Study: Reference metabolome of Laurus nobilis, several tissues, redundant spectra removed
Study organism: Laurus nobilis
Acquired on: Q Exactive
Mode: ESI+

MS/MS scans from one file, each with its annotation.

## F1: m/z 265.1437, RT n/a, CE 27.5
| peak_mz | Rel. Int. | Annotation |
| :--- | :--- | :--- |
| 71.050 | 1000 | C4H7O+ |
| 91.055 | 286 | C7H7+ |
| 93.071 | 285 | C7H9+ |
| 99.045 | 427 | C5H7O2+ |
| 105.070 | 294 | C8H9+ |
| 117.070 | 262 | C9H9+ |
| 119.086 | 212 | C9H11+ |
| 131.086 | 298 | C10H11+ |
| 145.102 | 180 | C11H13+ |
| 149.097 | 188 | C10H13O+ |
| 155.086 | 223 | C12H11+ |
| 157.101 | 180 | C12H13+ |
| 177.070 | 308 | C14H9+ loss of CH12O4 |
| 183.117 | 380 | C14H15+ loss of CH6O4 |
| 194.073 | 309 |  |
| 201.127 | 387 | C14H17O+ loss of CH2O2 + H2O |
| 205.065 | 570 |  |
| 222.068 | 327 |  |
| 229.123 | 470 | C15H17O2+ loss of 2 H2O |
| 233.060 | 249 |  |
| 237.091 | 574 |  |
| 247.133 | 454 | C15H19O3+ loss of H2O |
ID: Ion C15H21O4+, likely [M+H]+ of C15H20O4; structure open. (p = 0.92)

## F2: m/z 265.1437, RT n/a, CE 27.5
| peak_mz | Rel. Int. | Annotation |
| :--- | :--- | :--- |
| 91.055 | 571 | C7H7+ |
| 105.070 | 845 | C8H9+ |
| 117.070 | 548 | C9H9+ |
| 119.086 | 637 | C9H11+ |
| 131.086 | 871 | C10H11+ |
| 133.101 | 511 | C10H13+ |
| 143.086 | 453 | C11H11+ |
| 145.101 | 666 | C11H13+ |
| 157.101 | 497 | C12H13+ |
| 159.117 | 574 | C12H15+ |
| 173.133 | 458 | C13H17+ loss of C2H4O4 |
| 183.117 | 1000 | C14H15+ loss of CH6O4 |
| 187.112 | 461 | C13H15O+ loss of C2H6O3 |
| 194.073 | 566 |  |
| 201.128 | 953 | C14H17O+ loss of CH2O2 + H2O |
| 205.065 | 898 |  |
| 205.123 | 471 | C13H17O2+ loss of C2H4O2 |
| 222.068 | 848 |  |
| 229.122 | 953 | C15H17O2+ loss of 2 H2O |
| 237.091 | 848 |  |
| 247.132 | 653 |  |
| 265.142 | 687 | C15H21O4+ (precursor) |
ID: Composition C15H21O4+; not identified further. (p = 1.00)

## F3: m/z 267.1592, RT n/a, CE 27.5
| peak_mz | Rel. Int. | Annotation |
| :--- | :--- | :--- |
| 81.071 | 188 | C6H9+ |
| 91.055 | 184 | C7H7+ |
| 93.070 | 153 | C7H9+ |
| 95.086 | 142 | C7H11+ |
| 105.070 | 262 | C8H9+ |
| 117.070 | 148 | C9H9+ |
| 119.086 | 179 | C9H11+ |
| 137.058 | 236 |  |
| 143.086 | 231 | C11H11+ |
| 145.101 | 182 | C11H13+ |
| 147.117 | 162 | C11H15+ |
| 171.117 | 261 | C13H15+ loss of C2H8O4 |
| 178.078 | 204 |  |
| 179.086 | 320 | C14H11+ loss of CH12O4 |
| 185.133 | 349 | C14H17+ loss of CH6O4 |
| 189.128 | 237 | C13H17O+ loss of C2H6O3 |
| 207.081 | 549 |  |
| 224.084 | 170 |  |
| 231.138 | 361 | C15H19O2+ loss of 2 H2O |
| 235.076 | 361 |  |
| 249.149 | 1000 | C15H21O3+ loss of H2O |
| 267.162 | 184 | C15H23O4+ (precursor) |
ID: Composition C15H23O4+; not identified further. (p = 0.99)

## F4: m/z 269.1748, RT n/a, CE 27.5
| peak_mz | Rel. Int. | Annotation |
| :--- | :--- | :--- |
| 67.055 | 97 | C5H7+ |
| 69.071 | 80 | C5H9+ |
| 71.050 | 143 | C4H7O+ |
| 79.055 | 94 | C6H7+ |
| 81.071 | 244 | C6H9+ |
| 91.055 | 83 | C7H7+ |
| 93.070 | 131 | C7H9+ |
| 95.086 | 125 | C7H11+ |
| 105.070 | 102 | C8H9+ |
| 107.086 | 141 | C8H11+ |
| 119.086 | 112 | C9H11+ |
| 121.101 | 66 | C9H13+ |
| 131.086 | 82 | C10H11+ |
| 133.101 | 65 | C10H13+ |
| 145.101 | 589 | C11H13+ |
| 147.081 | 276 | C10H11O+ |
| 149.133 | 89 | C11H17+ |
| 187.148 | 101 | C14H19+ loss of CH6O4 |
| 205.159 | 341 | C14H21O+ loss of CH2O2 + H2O |
| 215.144 | 102 | C15H19O+ loss of 3 H2O |
| 223.169 | 98 | C14H23O2+ loss of CH2O2 |
| 233.154 | 1000 | C15H21O2+ loss of 2 H2O |
ID: Composition C15H25O4+; not identified further. (p = 1.00)

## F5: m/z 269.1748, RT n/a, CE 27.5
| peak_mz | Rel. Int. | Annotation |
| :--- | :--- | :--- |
| 55.055 | 232 | C4H7+ |
| 57.034 | 293 | C3H5O+ |
| 67.055 | 755 | C5H7+ |
| 69.071 | 288 | C5H9+ |
| 79.055 | 420 | C6H7+ |
| 81.071 | 1000 | C6H9+ |
| 83.086 | 166 | C6H11+ |
| 91.055 | 234 | C7H7+ |
| 93.071 | 638 | C7H9+ |
| 95.086 | 233 | C7H11+ |
| 97.065 | 121 | C6H9O+ |
| 105.070 | 145 | C8H9+ |
| 107.086 | 375 | C8H11+ |
| 119.086 | 108 | C9H11+ |
| 121.101 | 202 | C9H13+ |
| 131.086 | 114 | C10H11+ |
| 133.102 | 154 | C10H13+ |
| 135.117 | 131 | C10H15+ |
| 149.133 | 460 | C11H17+ |
| 159.117 | 211 | C12H15+ |
| 233.155 | 118 | C15H21O2+ loss of 2 H2O |
| 269.173 | 333 | C15H25O4+ (precursor) |
ID: Composition C15H25O4+; not identified further. (p = 1.00)

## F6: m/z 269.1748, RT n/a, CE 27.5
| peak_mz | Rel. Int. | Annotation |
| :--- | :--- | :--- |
| 55.055 | 221 | C4H7+ |
| 57.034 | 374 | C3H5O+ |
| 67.055 | 835 | C5H7+ |
| 69.071 | 348 | C5H9+ |
| 79.055 | 463 | C6H7+ |
| 81.071 | 1000 | C6H9+ |
| 83.050 | 136 | C5H7O+ |
| 83.086 | 190 | C6H11+ |
| 91.055 | 233 | C7H7+ |
| 93.070 | 805 | C7H9+ |
| 95.086 | 309 | C7H11+ |
| 97.065 | 191 | C6H9O+ |
| 105.070 | 154 | C8H9+ |
| 107.086 | 421 | C8H11+ |
| 111.081 | 119 | C7H11O+ |
| 121.102 | 289 | C9H13+ |
| 131.086 | 138 | C10H11+ |
| 135.117 | 118 | C10H15+ |
| 149.133 | 574 | C11H17+ |
| 159.117 | 230 | C12H15+ |
| 195.138 | 137 | C12H19O2+ loss of C3H6O2 |
| 269.175 | 370 | C15H25O4+ (precursor) |
ID: Composition C15H25O4+; not identified further. (p = 1.00)

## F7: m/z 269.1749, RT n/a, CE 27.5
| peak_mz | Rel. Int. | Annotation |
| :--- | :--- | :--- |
| 55.055 | 182 | C4H7+ |
| 67.055 | 405 | C5H7+ |
| 69.071 | 249 | C5H9+ |
| 71.050 | 273 | C4H7O+ |
| 79.055 | 286 | C6H7+ |
| 81.071 | 656 | C6H9+ |
| 91.055 | 211 | C7H7+ |
| 93.070 | 349 | C7H9+ |
| 95.086 | 269 | C7H11+ |
| 105.071 | 220 | C8H9+ |
| 107.086 | 358 | C8H11+ |
| 109.102 | 162 | C8H13+ |
| 119.086 | 222 | C9H11+ |
| 121.102 | 177 | C9H13+ |
| 131.086 | 190 | C10H11+ |
| 133.101 | 196 | C10H13+ |
| 145.101 | 763 | C11H13+ |
| 147.080 | 253 | C10H11O+ |
| 149.133 | 237 | C11H17+ |
| 159.117 | 204 | C12H15+ |
| 205.159 | 320 | C14H21O+ loss of CH2O2 + H2O |
| 233.154 | 1000 | C15H21O2+ loss of 2 H2O |
ID: Composition C15H25O4+; not identified further. (p = 1.00)

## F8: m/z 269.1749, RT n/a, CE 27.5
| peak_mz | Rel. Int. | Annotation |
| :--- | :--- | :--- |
| 55.055 | 594 | C4H7+ |
| 59.050 | 122 | C3H7O+ |
| 67.055 | 54 | C5H7+ |
| 81.071 | 341 | C6H9+ |
| 83.050 | 243 | C5H7O+ |
| 93.071 | 76 | C7H9+ |
| 95.086 | 91 | C7H11+ |
| 99.081 | 92 | C6H11O+ |
| 101.060 | 936 | C5H9O2+ |
| 105.070 | 59 | C8H9+ |
| 107.086 | 390 | C8H11+ |
| 119.086 | 64 | C9H11+ |
| 123.117 | 1000 | C9H15+ |
| 127.076 | 176 | C7H11O2+ |
| 129.055 | 309 | C6H9O3+ |
| 131.086 | 61 | C10H11+ |
| 133.102 | 92 | C10H13+ |
| 173.132 | 77 | C13H17+ loss of C2H8O4 |
| 191.143 | 200 | C13H19O+ loss of C2H6O3 |
| 233.154 | 140 | C15H21O2+ loss of 2 H2O |
| 251.165 | 140 | C15H23O3+ loss of H2O |
| 269.175 | 71 | C15H25O4+ (precursor) |
ID: Composition C15H25O4+; not identified further. (p = 0.99)

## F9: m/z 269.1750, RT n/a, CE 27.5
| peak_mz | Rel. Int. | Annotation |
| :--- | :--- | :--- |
| 55.055 | 609 | C4H7+ |
| 59.050 | 136 | C3H7O+ |
| 67.055 | 125 | C5H7+ |
| 69.071 | 102 | C5H9+ |
| 79.055 | 108 | C6H7+ |
| 81.071 | 416 | C6H9+ |
| 83.050 | 229 | C5H7O+ |
| 91.055 | 104 | C7H7+ |
| 93.071 | 137 | C7H9+ |
| 95.086 | 150 | C7H11+ |
| 101.060 | 1000 | C5H9O2+ |
| 105.070 | 142 | C8H9+ |
| 107.086 | 405 | C8H11+ |
| 123.117 | 905 | C9H15+ |
| 127.076 | 203 | C7H11O2+ |
| 129.055 | 323 | C6H9O3+ |
| 133.101 | 110 | C10H13+ |
| 147.117 | 99 | C11H15+ |
| 173.133 | 118 | C13H17+ loss of C2H8O4 |
| 191.143 | 215 | C13H19O+ loss of C2H6O3 |
| 233.154 | 123 | C15H21O2+ loss of 2 H2O |
| 251.163 | 125 |  |
ID: Composition C15H25O4+; not identified further. (p = 0.99)

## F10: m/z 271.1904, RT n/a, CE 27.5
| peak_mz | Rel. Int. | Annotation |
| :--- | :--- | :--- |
| 55.055 | 105 | C4H7+ |
| 79.055 | 127 | C6H7+ |
| 81.071 | 306 | C6H9+ |
| 91.055 | 96 | C7H7+ |
| 93.070 | 150 | C7H9+ |
| 95.086 | 249 | C7H11+ |
| 97.065 | 165 | C6H9O+ |
| 97.102 | 114 | C7H13+ |
| 105.070 | 160 | C8H9+ |
| 107.086 | 184 | C8H11+ |
| 109.102 | 202 | C8H13+ |
| 119.086 | 163 | C9H11+ |
| 133.101 | 119 | C10H13+ |
| 135.081 | 145 | C9H11O+ |
| 147.117 | 95 | C11H15+ |
| 157.102 | 96 | C12H13+ |
| 161.133 | 123 | C12H17+ |
| 189.164 | 97 | C14H21+ loss of CH6O4 |
| 199.148 | 212 | C15H19+ loss of H8O4 |
| 217.159 | 120 | C15H21O+ loss of 3 H2O |
| 235.169 | 754 | C15H23O2+ loss of 2 H2O |
| 253.180 | 1000 | C15H25O3+ loss of H2O |
ID: Composition C15H27O4+; not identified further. (p = 1.00)

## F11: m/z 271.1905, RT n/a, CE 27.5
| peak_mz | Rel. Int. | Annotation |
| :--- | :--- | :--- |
| 55.055 | 100 | C4H7+ |
| 67.055 | 118 | C5H7+ |
| 79.055 | 109 | C6H7+ |
| 81.071 | 275 | C6H9+ |
| 91.055 | 102 | C7H7+ |
| 93.070 | 158 | C7H9+ |
| 95.086 | 230 | C7H11+ |
| 97.065 | 123 | C6H9O+ |
| 97.102 | 118 | C7H13+ |
| 105.070 | 150 | C8H9+ |
| 107.086 | 177 | C8H11+ |
| 109.102 | 162 | C8H13+ |
| 119.086 | 139 | C9H11+ |
| 133.102 | 104 | C10H13+ |
| 135.081 | 141 | C9H11O+ |
| 143.086 | 100 | C11H11+ |
| 157.101 | 99 | C12H13+ |
| 161.132 | 105 | C12H17+ |
| 199.148 | 178 | C15H19+ loss of H8O4 |
| 217.159 | 124 | C15H21O+ loss of 3 H2O |
| 235.169 | 835 | C15H23O2+ loss of 2 H2O |
| 253.180 | 1000 | C15H25O3+ loss of H2O |
ID: Composition C15H27O4+; not identified further. (p = 1.00)

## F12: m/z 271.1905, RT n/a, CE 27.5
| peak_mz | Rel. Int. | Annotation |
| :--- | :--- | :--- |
| 67.055 | 98 | C5H7+ |
| 69.071 | 66 | C5H9+ |
| 79.055 | 92 | C6H7+ |
| 81.071 | 240 | C6H9+ |
| 91.055 | 73 | C7H7+ |
| 93.070 | 124 | C7H9+ |
| 95.086 | 208 | C7H11+ |
| 97.065 | 125 | C6H9O+ |
| 97.102 | 113 | C7H13+ |
| 105.070 | 169 | C8H9+ |
| 107.086 | 153 | C8H11+ |
| 109.102 | 156 | C8H13+ |
| 119.086 | 129 | C9H11+ |
| 133.101 | 76 | C10H13+ |
| 135.081 | 135 | C9H11O+ |
| 147.117 | 67 | C11H15+ |
| 161.133 | 98 | C12H17+ |
| 189.164 | 70 | C14H21+ loss of CH6O4 |
| 199.148 | 148 | C15H19+ loss of H8O4 |
| 217.159 | 114 | C15H21O+ loss of 3 H2O |
| 235.169 | 676 | C15H23O2+ loss of 2 H2O |
| 253.180 | 1000 | C15H25O3+ loss of H2O |
ID: Composition C15H27O4+; not identified further. (p = 1.00)
